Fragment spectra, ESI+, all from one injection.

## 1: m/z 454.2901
315.279 / 2;
314.275 / 23;
313.271 / 100 (C19H37O3+);
283.281 / 4;
282.276 / 17 (C18H36NO+);
239.234 / 3;
155.009 / 3;
109.100 / 2
-> Fragments are those of a lysophosphatidylethanolamine. Mass fits LPE 16:0, C21H44NO7P, as [M+H]+. Observed at 350 s.

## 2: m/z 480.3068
341.292 / 3;
340.292 / 22;
339.286 / 100 (C21H39O3+);
309.296 / 5;
308.292 / 18 (C20H38NO+);
265.250 / 4;
247.240 / 3;
184.072 / 3;
155.007 / 3;
135.116 / 3;
121.099 / 3;
95.083 / 3
-> [M+H]+ of LPE 18:1, C23H46NO7P (rule-based lipid annotation). Observed at 359 s.

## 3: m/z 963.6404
484.328 / 4;
483.325 / 19;
482.321 / 76;
465.316 / 6;
464.310 / 26;
421.268 / 9;
343.308 / 3;
342.306 / 25;
341.302 / 100 (C21H41O3+);
310.306 / 6 (C20H40NO+);
216.061 / 6 (C5H15NO6P+);
198.052 / 2;
155.010 / 2
-> Ion formula C46H97N2O14P2+; adduct and structure open. Likely class: Glycerophospholipids. Observed at 382 s.

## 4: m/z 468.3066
428.277 / 4;
427.281 / 14 (C20H44O7P+);
414.299 / 3;
355.260 / 6;
339.264 / 4;
337.253 / 7;
329.286 / 4;
328.291 / 21;
327.287 / 100 (C20H39O3+);
296.293 / 16 (C19H38NO+);
159.117 / 5;
155.009 / 6 (C3H8O5P+);
133.098 / 4;
119.085 / 5 (C9H11+)
-> [M+H]+ of LPE 17:0, C22H46NO7P (rule-based lipid annotation). Branching and the place of the chain on the backbone are not determined. Observed at 366 s.

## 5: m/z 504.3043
504.303 / 7 (C23H48NNaO7P+ (precursor));
477.232 / 2;
463.265 / 4;
462.265 / 27;
461.261 / 100 (C21H43NaO7P+);
444.253 / 4;
443.250 / 17 (C21H41NaO6P+);
381.294 / 5 (C21H42NaO4+);
342.305 / 12;
341.304 / 51 (C21H41O3+);
195.000 / 22 (C3H9NaO6P+);
176.992 / 4;
145.995 / 3;
120.963 / 9
-> C23H48NO7P, seen as [M+Na]+: LPE 18:0. The spectrum gives chain length, not branching or attachment site. Compound class: lysophosphatidylethanolamine. Observed at 381 s.

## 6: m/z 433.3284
397.311 / 23;
356.264 / 24;
355.261 / 98 (C24H35O2+);
338.256 / 30;
337.250 / 100 (C24H33O+);
319.243 / 22;
241.158 / 29;
213.163 / 39 (C16H21+);
199.146 / 46 (C15H19+);
173.129 / 26;
161.134 / 29;
159.115 / 33 (C12H15+);
147.115 / 32 (C11H15+);
145.099 / 24
-> Ion formula C27H45O4+; adduct and structure open. Observed at 401 s.

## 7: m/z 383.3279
365.318 / 48 (C27H41+);
253.194 / 25 (C19H25+);
239.175 / 36;
225.163 / 55 (C17H21+);
213.163 / 45 (C16H21+);
211.147 / 100 (C16H19+);
199.145 / 52 (C15H19+);
197.132 / 53 (C15H17+);
185.131 / 49 (C14H17+);
183.115 / 51 (C14H15+);
171.116 / 29 (C13H15+);
169.099 / 27 (C13H13+);
159.116 / 34 (C12H15+);
157.099 / 53 (C12H13+)
-> Ion formula C27H43O+; adduct and structure open. Likely class: Steroids and steroid derivatives. Observed at 417 s.
Chance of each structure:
CC(C)CCCC(C)C1CC=C2C3=C(CCC21C)C1(C)CCC(O)CC1=CC3 as [M+H]+, p=0.08
CC(C)CCCC(C)C1CCC2C3C(O)C=C4CC(O)CCC4(C)C3CC(O)C12C as [M+H-2H2O]+, p=0.06
something else, p=0.86

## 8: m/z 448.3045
355.259 / 57 (C24H35O2+);
339.263 / 33;
338.257 / 26 (C24H34O+•);
337.249 / 100 (C24H33O+);
321.248 / 29;
319.240 / 58 (C24H31+);
215.180 / 38;
213.161 / 26 (C16H21+);
211.146 / 43 (C16H19+);
201.161 / 27 (C15H21+);
199.147 / 26 (C15H19+);
161.131 / 39 (C12H17+);
159.116 / 29 (C12H15+);
147.115 / 28 (C11H15+)
-> Ion formula C26H42NO5+; adduct and structure open. Likely class: Steroids and steroid derivatives. Observed at 388 s.

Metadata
Source given for the study: animalia
Mass spectrometer: maXis
Preparation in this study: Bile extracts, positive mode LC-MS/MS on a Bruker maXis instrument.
Material: bile
Method: positive mode LC-MS/MS, maXis
Title: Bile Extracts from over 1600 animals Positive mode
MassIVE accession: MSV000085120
